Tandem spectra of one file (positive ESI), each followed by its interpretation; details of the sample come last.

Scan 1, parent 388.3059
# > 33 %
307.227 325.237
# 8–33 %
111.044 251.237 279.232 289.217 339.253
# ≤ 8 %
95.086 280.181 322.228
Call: Likely formula C21H38O5 ([M+NH4]+, ion C21H42NO5+). Estimated probability 0.96. tR 24.4 min.
Fragment ions: 95.086 C7H11+ | 111.044 C6H7O2+ | 251.237 C17H31O+ | 279.232 C18H31O2+ | 289.217 C19H29O2+ loss of C2H13NO3 | 307.227 C19H31O3+ loss of C2H11NO2 | 325.237 C19H33O4+ loss of C2H9NO | 339.253 C20H35O4+ loss of CH7NO

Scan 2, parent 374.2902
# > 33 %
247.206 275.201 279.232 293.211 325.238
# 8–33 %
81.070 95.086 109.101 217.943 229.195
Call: The ion is C20H40NO5+. Estimated probability 1.00. tR 22.7 min.
Fragment ions: 81.070 C6H9+ | 95.086 C7H11+ | 109.101 C8H13+ | 229.195 C17H25+ | 247.206 C17H27O+ | 275.201 C18H27O2+ loss of C2H13NO3 | 279.232 C18H31O2+ loss of C2H9NO3 | 293.211 C18H29O3+ loss of C2H11NO2 | 325.238 C19H33O4+ loss of CH7NO

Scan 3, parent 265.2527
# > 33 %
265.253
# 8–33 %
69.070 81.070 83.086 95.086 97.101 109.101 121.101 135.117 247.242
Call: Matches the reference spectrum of FA 18:1: C18H34O2, ion [M+H-H2O]+. tR 24.5 min.
Fragment ions: 69.070 C5H9+ | 81.070 C6H9+ | 83.086 C6H11+ | 95.086 C7H11+ | 97.101 C7H13+ | 109.101 C8H13+ | 121.101 C9H13+ | 135.117 C10H15+ | 247.242 C18H31+ loss of H2O | 265.253 precursor

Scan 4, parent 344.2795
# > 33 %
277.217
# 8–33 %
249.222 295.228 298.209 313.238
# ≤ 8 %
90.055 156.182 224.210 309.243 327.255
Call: The ion is C19H38NO4+. Estimated probability 1.00. tR 22.9 min.
Fragment ions: 249.222 C17H29O+ loss of C2H9NO3 | 277.217 C18H29O2+ loss of CH9NO2 | 295.228 C18H31O3+ loss of CH7NO | 309.243 C19H33O3+ loss of H2O + NH3 | 313.238 C18H33O4+ loss of CH5N

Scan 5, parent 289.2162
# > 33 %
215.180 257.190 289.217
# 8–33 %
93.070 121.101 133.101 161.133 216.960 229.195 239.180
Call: The ion is C19H29O2+. Estimated probability 1.00. tR 24.8 min.
Fragment ions: 93.070 C7H9+ | 121.101 C9H13+ | 133.101 C10H13+ | 161.133 C12H17+ | 215.180 C16H23+ loss of C3H6O2 | 229.195 C17H25+ loss of C2H4O2 | 239.180 C18H23+ loss of CH6O2 | 257.190 C18H25O+ loss of CH4O | 289.217 precursor

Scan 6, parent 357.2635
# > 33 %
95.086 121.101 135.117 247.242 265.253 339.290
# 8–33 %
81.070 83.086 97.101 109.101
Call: Likely formula C20H36O5 ([M+H]+, ion C20H37O5+). Estimated probability 0.92. tR 23.7 min.
Fragment ions: 81.070 C6H9+ | 83.086 C6H11+ | 95.086 C7H11+ | 97.101 C7H13+ | 109.101 C8H13+ | 121.101 C9H13+ | 135.117 C10H15+ | 247.242 C18H31+ | 265.253 C18H33O+ loss of C2H4O4

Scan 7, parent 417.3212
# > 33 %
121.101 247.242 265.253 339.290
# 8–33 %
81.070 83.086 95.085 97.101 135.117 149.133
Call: Likely formula C23H44O6 ([M+H]+, ion C23H45O6+). Estimated probability 0.99. tR 23.7 min.
Fragment ions: 81.070 C6H9+ | 83.086 C6H11+ | 95.085 C7H11+ | 97.101 C7H13+ | 121.101 C9H13+ | 135.117 C10H15+ | 149.133 C11H17+ | 265.253 C18H33O+ | 339.290 C21H39O3+ loss of C2H6O3

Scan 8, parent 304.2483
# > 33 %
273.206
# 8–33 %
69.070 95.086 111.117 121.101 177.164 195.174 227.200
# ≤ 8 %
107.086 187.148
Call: Likely formula C16H30O4 ([M+NH4]+, ion C16H34NO4+). Estimated probability 0.96. tR 23.5 min.
Fragment ions: 69.070 C5H9+ | 95.086 C7H11+ | 107.086 C8H11+ | 111.117 C8H15+ | 121.101 C9H13+ | 177.164 C13H21+ | 187.148 C14H19+ | 195.174 C13H23O+ | 227.200 C14H27O2+ loss of C2H7NO2 | 273.206 C15H29O4+ loss of CH5N

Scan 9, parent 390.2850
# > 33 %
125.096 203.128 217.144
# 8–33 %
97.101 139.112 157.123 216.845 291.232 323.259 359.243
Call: Likely formula C20H36O6 ([M+NH4]+, ion C20H40NO6+). Estimated probability 0.95. tR 23.0 min.
Fragment ions: 97.101 C7H13+ | 125.096 C8H13O+ | 139.112 C9H15O+ | 157.123 C9H17O2+ | 203.128 C10H19O4+ | 217.144 C11H21O4+ | 291.232 C19H31O2+ loss of CH9NO4 | 359.243 C19H35O6+ loss of CH5N

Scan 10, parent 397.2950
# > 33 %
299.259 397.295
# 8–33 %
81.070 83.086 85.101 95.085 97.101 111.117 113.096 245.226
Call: The ion is C23H41O5+. Estimated probability 0.96. tR 23.4 min.
Fragment ions: 81.070 C6H9+ | 83.086 C6H11+ | 85.101 C6H13+ | 95.085 C7H11+ | 97.101 C7H13+ | 111.117 C8H15+ | 113.096 C7H13O+ | 245.226 C18H29+ | 299.259 C18H35O3+ loss of C5H6O2 | 397.295 precursor

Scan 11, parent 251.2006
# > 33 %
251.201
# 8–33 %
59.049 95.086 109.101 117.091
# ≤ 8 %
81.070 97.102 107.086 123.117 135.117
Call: The ion is C16H27O2+. Estimated probability 1.00. tR 22.9 min.
Fragment ions: 59.049 C3H7O+ | 81.070 C6H9+ | 95.086 C7H11+ | 97.102 C7H13+ | 107.086 C8H11+ | 109.101 C8H13+ | 117.091 C6H13O2+ | 123.117 C9H15+ | 135.117 C10H15+ | 251.201 precursor

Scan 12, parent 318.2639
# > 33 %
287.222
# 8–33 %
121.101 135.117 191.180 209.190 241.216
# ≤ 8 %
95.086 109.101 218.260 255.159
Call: Likely formula C17H32O4 ([M+NH4]+, ion C17H36NO4+). Estimated probability 0.92. tR 24.3 min.
Fragment ions: 95.086 C7H11+ | 109.101 C8H13+ | 121.101 C9H13+ | 135.117 C10H15+ | 191.180 C14H23+ | 209.190 C14H25O+ | 241.216 C15H29O2+ loss of C2H7NO2 | 287.222 C16H31O4+ loss of CH5N

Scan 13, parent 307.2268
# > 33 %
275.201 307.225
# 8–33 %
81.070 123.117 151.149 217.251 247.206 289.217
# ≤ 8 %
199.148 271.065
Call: The ion is C19H31O3+. Estimated probability 0.96. tR 22.9 min.
Fragment ions: 81.070 C6H9+ | 123.117 C9H15+ | 151.149 C11H19+ | 247.206 C17H27O+ loss of C2H4O2 | 275.201 C18H27O2+ loss of CH4O | 289.217 C19H29O2+ loss of H2O | 307.225 precursor

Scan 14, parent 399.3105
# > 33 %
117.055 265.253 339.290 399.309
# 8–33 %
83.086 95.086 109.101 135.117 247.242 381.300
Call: The ion is C23H43O5+. Estimated probability 1.00. tR 23.7 min.
Fragment ions: 83.086 C6H11+ | 95.086 C7H11+ | 109.101 C8H13+ | 117.055 C5H9O3+ | 135.117 C10H15+ | 247.242 C18H31+ | 265.253 C18H33O+ | 339.290 C21H39O3+ loss of C2H4O2 | 381.300 C23H41O4+ loss of H2O | 399.309 precursor

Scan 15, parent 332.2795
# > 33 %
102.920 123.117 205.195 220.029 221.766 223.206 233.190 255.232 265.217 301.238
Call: Likely formula C18H34O4 ([M+NH4]+, ion C18H38NO4+). Estimated probability 0.94. tR 24.2 min.
Fragment ions: 123.117 C9H15+ | 205.195 C15H25+ | 223.206 C15H27O+ | 233.190 C16H25O+ loss of C2H13NO3 | 255.232 C16H31O2+ loss of C2H7NO2 | 265.217 C17H29O2+ loss of CH9NO2 | 301.238 C17H33O4+ loss of CH5N

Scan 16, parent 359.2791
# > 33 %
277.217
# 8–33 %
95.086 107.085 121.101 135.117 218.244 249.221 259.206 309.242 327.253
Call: Likely formula C20H38O5 ([M+H]+, ion C20H39O5+). Likely class: Fatty Acyls. Estimated probability 0.95. tR 23.5 min.
Fragment ions: 95.086 C7H11+ | 107.085 C8H11+ | 121.101 C9H13+ | 135.117 C10H15+ | 249.221 C17H29O+ | 259.206 C18H27O+ | 277.217 C18H29O2+ loss of C2H10O3 | 309.242 C19H33O3+ loss of CH6O2 | 327.253 C19H35O4+ loss of CH4O

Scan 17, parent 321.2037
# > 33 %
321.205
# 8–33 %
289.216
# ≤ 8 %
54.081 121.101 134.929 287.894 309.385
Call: No confident match or formula. tR 23.1 min.

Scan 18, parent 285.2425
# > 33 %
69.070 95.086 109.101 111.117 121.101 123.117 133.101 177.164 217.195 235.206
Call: The ion is C17H33O3+. Estimated probability 1.00. tR 22.7 min.
Fragment ions: 69.070 C5H9+ | 95.086 C7H11+ | 109.101 C8H13+ | 111.117 C8H15+ | 121.101 C9H13+ | 123.117 C9H15+ | 133.101 C10H13+ | 217.195 C16H25+ loss of CH8O3 | 235.206 C16H27O+ loss of CH6O2

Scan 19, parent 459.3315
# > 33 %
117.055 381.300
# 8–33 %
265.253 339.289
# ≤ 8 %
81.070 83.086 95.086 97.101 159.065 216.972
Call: Likely formula C25H46O7 ([M+H]+, ion C25H47O7+). Estimated probability 0.99. tR 25.1 min.
Possible structures for C25H46O7 [M+H]+ (probability): CCCCCCCCCCCCCCCC(CC(=O)OC(CO)COC(C)=O)OC(C)=O 0.09 | none of these 0.91
Fragment ions: 81.070 C6H9+ | 83.086 C6H11+ | 95.086 C7H11+ | 97.101 C7H13+ | 117.055 C5H9O3+ | 159.065 C7H11O4+ | 265.253 C18H33O+ | 339.289 C21H39O3+ | 381.300 C23H41O4+ loss of C2H6O3

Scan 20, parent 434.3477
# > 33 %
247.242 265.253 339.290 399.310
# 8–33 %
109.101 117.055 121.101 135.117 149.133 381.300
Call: Likely formula C23H44O6 ([M+NH4]+, ion C23H48NO6+). Estimated probability 0.97. tR 23.4 min.
Fragment ions: 109.101 C8H13+ | 117.055 C5H9O3+ | 121.101 C9H13+ | 135.117 C10H15+ | 149.133 C11H17+ | 339.290 C21H39O3+ loss of C2H9NO3 | 381.300 C23H41O4+ loss of 2 H2O + NH3 | 399.310 C23H43O5+ loss of H2O + NH3

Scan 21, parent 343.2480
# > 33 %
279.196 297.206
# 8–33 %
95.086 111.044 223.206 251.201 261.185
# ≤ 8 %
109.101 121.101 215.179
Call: Likely formula C19H34O5 ([M+H]+, ion C19H35O5+). Likely class: Fatty Acyls. Estimated probability 0.93. tR 22.8 min.
Fragment ions: 95.086 C7H11+ | 109.101 C8H13+ | 111.044 C6H7O2+ | 121.101 C9H13+ | 215.179 C16H23+ | 223.206 C15H27O+ | 251.201 C16H27O2+ loss of C3H8O3 | 261.185 C17H25O2+ loss of C2H10O3 | 279.196 C17H27O3+ loss of C2H8O2 | 297.206 C17H29O4+ loss of C2H6O

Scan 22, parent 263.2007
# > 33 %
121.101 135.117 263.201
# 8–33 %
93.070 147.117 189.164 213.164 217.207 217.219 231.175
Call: The ion is C17H27O2+. Estimated probability 1.00. tR 24.1 min.
Fragment ions: 93.070 C7H9+ | 121.101 C9H13+ | 135.117 C10H15+ | 147.117 C11H15+ | 189.164 C14H21+ loss of C3H6O2 | 213.164 C16H21+ loss of CH6O2 | 231.175 C16H23O+ loss of CH4O | 263.201 precursor

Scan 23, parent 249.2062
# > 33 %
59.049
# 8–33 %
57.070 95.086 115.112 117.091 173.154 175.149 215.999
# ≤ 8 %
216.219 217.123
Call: Likely formula C13H28O4 ([M+H]+, ion C13H29O4+). Likely class: Organooxygen compounds. Estimated probability 0.94. tR 23.6 min.
Possible structures for C13H28O4 [M+H]+ (probability): Tri(propylene glycol) butyl ether, CCCCOCC(C)OCC(C)OCC(C)O 0.11 | 2-[2-(2-butoxypropoxy)propoxy]propan-1-ol, CCCCOC(C)COC(C)COC(C)CO 0.04 | 3-[3-(3-butoxypropoxy)propoxy]propan-1-ol, CCCCOCCCOCCCOCCCO 0.03 | none of these 0.82
Fragment ions: 57.070 C4H9+ | 59.049 C3H7O+ | 95.086 C7H11+ | 115.112 C7H15O+ | 117.091 C6H13O2+ | 173.154 C10H21O2+ loss of C3H8O2

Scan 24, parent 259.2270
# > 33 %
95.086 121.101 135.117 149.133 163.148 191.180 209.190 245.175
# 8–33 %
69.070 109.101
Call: Likely formula C15H30O3 ([M+H]+, ion C15H31O3+). Estimated probability 0.99. tR 23.4 min.
Fragment ions: 69.070 C5H9+ | 95.086 C7H11+ | 109.101 C8H13+ | 121.101 C9H13+ | 135.117 C10H15+ | 163.148 C12H19+ loss of C3H12O3 | 191.180 C14H23+ loss of CH8O3 | 209.190 C14H25O+ loss of CH6O2

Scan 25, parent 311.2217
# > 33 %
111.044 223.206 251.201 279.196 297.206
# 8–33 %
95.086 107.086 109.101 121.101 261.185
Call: The ion is C18H31O4+. Estimated probability 1.00. tR 22.9 min.
Fragment ions: 95.086 C7H11+ | 107.086 C8H11+ | 109.101 C8H13+ | 111.044 C6H7O2+ | 121.101 C9H13+ | 223.206 C15H27O+ loss of C3H4O3 | 251.201 C16H27O2+ loss of C2H4O2 | 261.185 C17H25O2+ loss of CH6O2 | 279.196 C17H27O3+ loss of CH4O | 297.206 C17H29O4+ loss of CH2

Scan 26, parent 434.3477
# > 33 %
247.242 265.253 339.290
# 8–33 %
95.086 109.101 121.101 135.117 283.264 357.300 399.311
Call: Likely formula C23H44O6 ([M+NH4]+, ion C23H48NO6+). Estimated probability 0.98. tR 23.8 min.
Fragment ions: 95.086 C7H11+ | 109.101 C8H13+ | 121.101 C9H13+ | 135.117 C10H15+ | 283.264 C18H35O2+ | 339.290 C21H39O3+ loss of C2H9NO3 | 357.300 C21H41O4+ loss of C2H7NO2 | 399.311 C23H43O5+ loss of H2O + NH3

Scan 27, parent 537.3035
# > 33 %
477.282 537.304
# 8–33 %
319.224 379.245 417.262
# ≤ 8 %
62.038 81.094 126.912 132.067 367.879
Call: Likely formula C27H46O9 ([M+Na]+, ion C27H46NaO9+). Estimated probability 0.95. tR 23.4 min.
Fragment ions: 319.224 C18H32NaO3+ | 379.245 C20H36NaO5+ | 417.262 C23H38NaO5+ | 477.282 C25H42NaO7+ loss of C2H4O2 | 537.304 precursor

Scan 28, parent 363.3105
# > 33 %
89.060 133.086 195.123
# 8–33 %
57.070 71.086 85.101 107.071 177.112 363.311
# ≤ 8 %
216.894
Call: Level 3: C20H42O5 | [M+H]+ | 3,6,9,12-Tetraoxatetracosan-1-ol or isomer | CCCCCCCCCCCCOCCOCCOCCOCCO Branching and double-bond position are not determined by this spectrum. tR 23.3 min.
Fragment ions: 57.070 C4H9+ | 71.086 C5H11+ | 85.101 C6H13+ | 107.071 C4H11O3+ | 195.123 C8H19O5+ | 363.311 precursor

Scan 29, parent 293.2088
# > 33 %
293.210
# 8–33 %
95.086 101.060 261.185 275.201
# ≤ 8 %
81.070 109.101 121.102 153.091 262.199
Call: Likely formula C16H30O3 ([M+Na]+, ion C16H30NaO3+). This ion alone may not settle the call. Estimated probability 0.92. tR 22.6 min.
Fragment ions: 81.070 C6H9+ | 95.086 C7H11+ | 101.060 C5H9O2+ | 109.101 C8H13+ | 121.102 C9H13+ | 153.091 C9H13O2+ | 293.210 precursor

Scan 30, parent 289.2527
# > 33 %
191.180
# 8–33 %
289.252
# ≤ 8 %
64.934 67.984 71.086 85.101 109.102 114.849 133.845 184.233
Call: The ion is C20H33O+. Estimated probability 0.98. tR 23.8 min.
Possible structures for C20H34O2 [M+H-H2O]+ (probability): C=C1CCC2C(C)(C)CCCC2(C)C1CC=C(CO)CCO 0.08 | CC(=CCO)C(O)CC1(C)C(C)CCC2(C)C(C)=CCCC21 0.05 | C=C1CCC2C(C)(C)CCCC2(C)C1CC(O)C(C)=CCO 0.04 | none of these 0.83
Fragment ions: 71.086 C5H11+ | 85.101 C6H13+ | 109.102 C8H13+ | 191.180 C14H23+ loss of C6H10O | 289.252 precursor

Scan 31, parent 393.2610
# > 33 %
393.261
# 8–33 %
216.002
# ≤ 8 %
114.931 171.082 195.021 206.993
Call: Not annotated. tR 24.1 min.

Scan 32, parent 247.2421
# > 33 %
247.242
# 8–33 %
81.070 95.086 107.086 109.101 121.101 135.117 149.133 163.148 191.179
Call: The ion is C18H31+. Estimated probability 1.00. tR 24.6 min.
Fragment ions: 81.070 C6H9+ | 95.086 C7H11+ | 107.086 C8H11+ | 109.101 C8H13+ | 121.101 C9H13+ | 135.117 C10H15+ | 149.133 C11H17+ loss of C7H14 | 163.148 C12H19+ loss of C6H12 | 191.179 C14H23+ loss of C4H8 | 247.242 precursor

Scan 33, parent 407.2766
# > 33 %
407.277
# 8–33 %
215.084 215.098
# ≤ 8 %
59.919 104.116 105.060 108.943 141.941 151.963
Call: No confident match or formula. tR 25.0 min.

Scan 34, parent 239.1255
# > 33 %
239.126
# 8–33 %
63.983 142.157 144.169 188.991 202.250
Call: Not annotated. tR 24.3 min.

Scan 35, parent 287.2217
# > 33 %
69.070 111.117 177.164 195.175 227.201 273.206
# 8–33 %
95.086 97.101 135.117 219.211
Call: Likely formula C16H30O4 ([M+H]+, ion C16H31O4+). Estimated probability 0.99. tR 23.4 min.
Fragment ions: 69.070 C5H9+ | 95.086 C7H11+ | 97.101 C7H13+ | 111.117 C8H15+ | 135.117 C10H15+ | 177.164 C13H21+ | 195.175 C13H23O+ loss of C3H8O3 | 227.201 C14H27O2+ loss of C2H4O2 | 273.206 C15H29O4+ loss of CH2

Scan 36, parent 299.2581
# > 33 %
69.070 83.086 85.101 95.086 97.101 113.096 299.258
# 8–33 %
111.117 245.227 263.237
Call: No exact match. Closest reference: 8-hydroxy-8-(3-octyloxiran-2-yl)octanoic acid, CCCCCCCCC1OC1C(O)CCCCCCC(=O)O ([M+H-H2O]+ 297.2424), shifted by +2.0157 (+H2). (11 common, 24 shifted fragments) That gives C18H35O3+. Likely change: two more hydrogens (a reduced form). The scaffold is a hypothesis. tR 22.9 min.
Fragment ions: 69.070 C5H9+ | 83.086 C6H11+ | 85.101 C6H13+ | 95.086 C7H11+ | 97.101 C7H13+ | 111.117 C8H15+ | 113.096 C7H13O+ | 245.227 C18H29+ loss of 3 H2O | 263.237 C18H31O+ loss of 2 H2O | 299.258 precursor

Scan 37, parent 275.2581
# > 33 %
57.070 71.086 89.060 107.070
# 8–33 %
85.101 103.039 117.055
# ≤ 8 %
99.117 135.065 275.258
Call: The ion is C16H35O3+. Estimated probability 1.00. tR 23.4 min.
Fragment ions: 57.070 C4H9+ | 71.086 C5H11+ | 85.101 C6H13+ | 99.117 C7H15+ | 107.070 C4H11O3+ | 275.258 precursor

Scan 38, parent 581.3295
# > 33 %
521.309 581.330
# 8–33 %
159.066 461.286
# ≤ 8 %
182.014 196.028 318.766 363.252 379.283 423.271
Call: Likely formula C29H50O10 ([M+Na]+, ion C29H50NaO10+). Estimated probability 0.99. tR 25.0 min.
Fragment ions: 159.066 C7H11O4+ | 363.252 C20H36NaO4+ | 423.271 C22H40NaO6+ | 521.309 C27H46NaO8+ loss of C2H4O2 | 581.330 precursor

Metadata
Listed for the study as a whole: Synechococcus, environmental samples
Instrument: Q Exactive HF
Preparation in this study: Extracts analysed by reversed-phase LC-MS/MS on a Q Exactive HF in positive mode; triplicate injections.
Material: marine dissolved organic matter
Method: positive mode LC-MS/MS, Q Exactive HF
Data set: DOM Interlab-LCMS 2021 - Lab24
Keywords: InterLab Study, DOM
